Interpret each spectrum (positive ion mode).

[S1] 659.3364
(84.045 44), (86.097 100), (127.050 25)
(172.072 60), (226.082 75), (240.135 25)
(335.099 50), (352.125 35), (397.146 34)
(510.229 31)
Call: Likely formula C27H46N8O11 ([M+H]+, ion C27H47N8O11+). Class: Carboxylic acids and derivatives. Estimated probability 0.95. tR 2.7 min.
Annotated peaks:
84.045 = C4H6NO+
86.097 = C5H12N+
127.050 = C5H7N2O2+
172.072 = C6H10N3O3+
226.082 = C9H12N3O4+
240.135 = C11H18N3O3+
510.229 = C21H32N7O8+

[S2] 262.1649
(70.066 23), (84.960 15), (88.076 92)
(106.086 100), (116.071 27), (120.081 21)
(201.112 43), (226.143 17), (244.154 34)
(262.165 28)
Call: Likely formula C12H23NO5 ([M+H]+, ion C12H24NO5+). Class: Fatty Acyls. Estimated probability 0.97. tR 2.2 min.
Annotated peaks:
70.066 = C4H8N+
88.076 = C4H10NO+
106.086 = C4H12NO2+
116.071 = C5H10NO2+
120.081 = C8H10N+
201.112 = C10H17O4+
226.143 = C12H20NO3+
244.154 = C12H22NO4+
262.165 = C12H24NO5+ (precursor)
Candidates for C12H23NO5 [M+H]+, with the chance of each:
O=C(O)CCCCCCC(=O)OCCNCCO (in silico) 0.13
O=C(O)CCCCCCC(=O)N(CCO)CCO (in silico) 0.06
none of these 0.81

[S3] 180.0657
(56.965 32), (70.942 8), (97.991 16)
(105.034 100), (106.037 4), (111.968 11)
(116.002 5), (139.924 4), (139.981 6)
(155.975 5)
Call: Ion formula C9H10NO3+; adduct and structure open. Class: Benzene and substituted derivatives. Estimated probability 0.99. tR 1.5 min.
Annotated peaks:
105.034 = C7H5O+

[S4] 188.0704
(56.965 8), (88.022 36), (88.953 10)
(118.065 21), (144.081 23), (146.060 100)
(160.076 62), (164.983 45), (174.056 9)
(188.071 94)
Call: Ion formula C11H10NO2+; adduct and structure open. Class: Indoles and derivatives. Estimated probability 1.00. tR 1.9 min.
Annotated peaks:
118.065 = C8H8N+
144.081 = C10H10N+
146.060 = C9H8NO+
160.076 = C10H10NO+
174.056 = C10H8NO2+
188.071 = C11H10NO2+ (precursor)

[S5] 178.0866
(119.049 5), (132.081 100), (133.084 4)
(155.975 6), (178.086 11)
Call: Likely formula C10H11NO2 ([M+H]+, ion C10H12NO2+). Estimated probability 0.95. tR 2.7 min.
Annotated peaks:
119.049 = C8H7O+
132.081 = C9H10N+
178.086 = C10H12NO2+ (precursor)
Candidates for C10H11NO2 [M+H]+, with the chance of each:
1,2,3,4-Tetrahydroisoquinoline-3-carboxylic acid, O=C(O)C1Cc2ccccc2CN1 0.12
O=C(O)C1NCCc2ccccc21 0.03
none of these 0.85

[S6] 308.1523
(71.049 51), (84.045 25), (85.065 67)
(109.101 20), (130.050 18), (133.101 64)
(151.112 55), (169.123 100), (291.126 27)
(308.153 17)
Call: Ion formula C13H26NO5S+; adduct and structure open. Class: Carboxylic acids and derivatives. Estimated probability 0.98. tR 2.5 min.
Annotated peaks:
71.049 = C4H7O+
84.045 = C4H6NO+
85.065 = C5H9O+
109.101 = C8H13+
130.050 = C5H8NO3+
133.101 = C10H13+
151.112 = C10H15O+
169.123 = C10H17O2+
291.126 = C13H23O5S+
308.153 = C13H26NO5S+ (precursor)

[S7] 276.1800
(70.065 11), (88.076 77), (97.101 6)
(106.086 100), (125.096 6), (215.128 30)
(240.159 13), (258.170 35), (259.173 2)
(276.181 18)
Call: Likely formula C13H25NO5 ([M+H]+, ion C13H26NO5+). Estimated probability 1.00. tR 2.7 min.
Annotated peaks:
70.065 = C4H8N+
88.076 = C4H10NO+
97.101 = C7H13+
106.086 = C4H12NO2+
125.096 = C8H13O+
215.128 = C11H19O4+
240.159 = C13H22NO3+
258.170 = C13H24NO4+
276.181 = C13H26NO5+ (precursor)
Candidates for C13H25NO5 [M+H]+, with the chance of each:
O=C(O)CCCCCCCC(=O)OCCNCCO (in silico) 0.19
O=C(O)CCCCCCCC(=O)N(CCO)CCO (in silico) 0.05
none of these 0.76

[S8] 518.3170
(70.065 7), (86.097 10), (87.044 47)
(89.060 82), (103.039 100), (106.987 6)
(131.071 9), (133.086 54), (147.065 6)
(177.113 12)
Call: Likely formula C22H44O12 ([M+NH4]+, ion C22H48NO12+). Class: Carboxylic acids and derivatives. Estimated probability 0.91. tR 2.8 min.
Annotated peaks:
87.044 = C4H7O2+
89.060 = C4H9O2+
103.039 = C4H7O3+
131.071 = C6H11O3+
133.086 = C6H13O3+
147.065 = C6H11O4+
177.113 = C8H17O4+
Candidates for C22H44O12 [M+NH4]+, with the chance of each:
CCOC(=O)COCCOCCOCCOCCOCCOCCOCCOCCOCCO (in silico) 0.20
COC(=O)CCOCCOCCOCCOCCOCCOCCOCCOCCOCCO 0.03
none of these 0.77

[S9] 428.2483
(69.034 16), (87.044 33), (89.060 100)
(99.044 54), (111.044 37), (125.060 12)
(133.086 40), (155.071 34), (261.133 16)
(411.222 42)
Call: Likely formula C18H34O10 ([M+NH4]+, ion C18H38NO10+). Estimated probability 0.97. tR 2.4 min.
Annotated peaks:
69.034 = C4H5O+
87.044 = C4H7O2+
89.060 = C4H9O2+
99.044 = C5H7O2+
111.044 = C6H7O2+
125.060 = C7H9O2+
133.086 = C6H13O3+
155.071 = C8H11O3+
411.222 = C18H35O10+

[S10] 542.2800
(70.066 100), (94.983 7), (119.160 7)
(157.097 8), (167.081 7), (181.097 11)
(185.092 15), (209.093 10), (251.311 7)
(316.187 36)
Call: Likely formula C24H39N5O9 ([M+H]+, ion C24H40N5O9+). Class: Polypeptides. Estimated probability 0.97. tR 2.5 min.
Annotated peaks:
70.066 = C4H8N+
157.097 = C7H13N2O2+
167.081 = C8H11N2O2+
181.097 = C9H13N2O2+
185.092 = C8H13N2O3+
209.093 = C10H13N2O3+
316.187 = C14H26N3O5+

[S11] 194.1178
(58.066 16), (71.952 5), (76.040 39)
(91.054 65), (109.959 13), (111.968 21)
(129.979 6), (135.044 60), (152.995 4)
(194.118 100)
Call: Ion formula C11H16NO2+; adduct and structure open. Estimated probability 0.99. tR 2.1 min.
Annotated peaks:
58.066 = C3H8N+
76.040 = C2H6NO2+
91.054 = C7H7+
135.044 = C8H7O2+
194.118 = C11H16NO2+ (precursor)

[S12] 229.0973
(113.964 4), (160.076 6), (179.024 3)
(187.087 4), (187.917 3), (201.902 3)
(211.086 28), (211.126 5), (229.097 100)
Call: Ion formula C13H13N2O2+; adduct and structure open. Estimated probability 0.99. tR 1.9 min.
Annotated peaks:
160.076 = C10H10NO+
187.087 = C11H11N2O+
211.086 = C13H11N2O+
229.097 = C13H13N2O2+ (precursor)
Candidates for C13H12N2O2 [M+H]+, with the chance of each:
CC(=O)C1=NCCc2c1[nH]c1cc(O)ccc21 (in silico) 0.10
none of these 0.90

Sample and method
Organism or sample type: Mus musculus
MS platform: Q Exactive
Treatment: sleep deprivation
Extract: methanol-water (4:1)
Method: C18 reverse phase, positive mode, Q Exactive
Strain: C57BL/6N
Material: serum
Project: ONR Primary - plasma
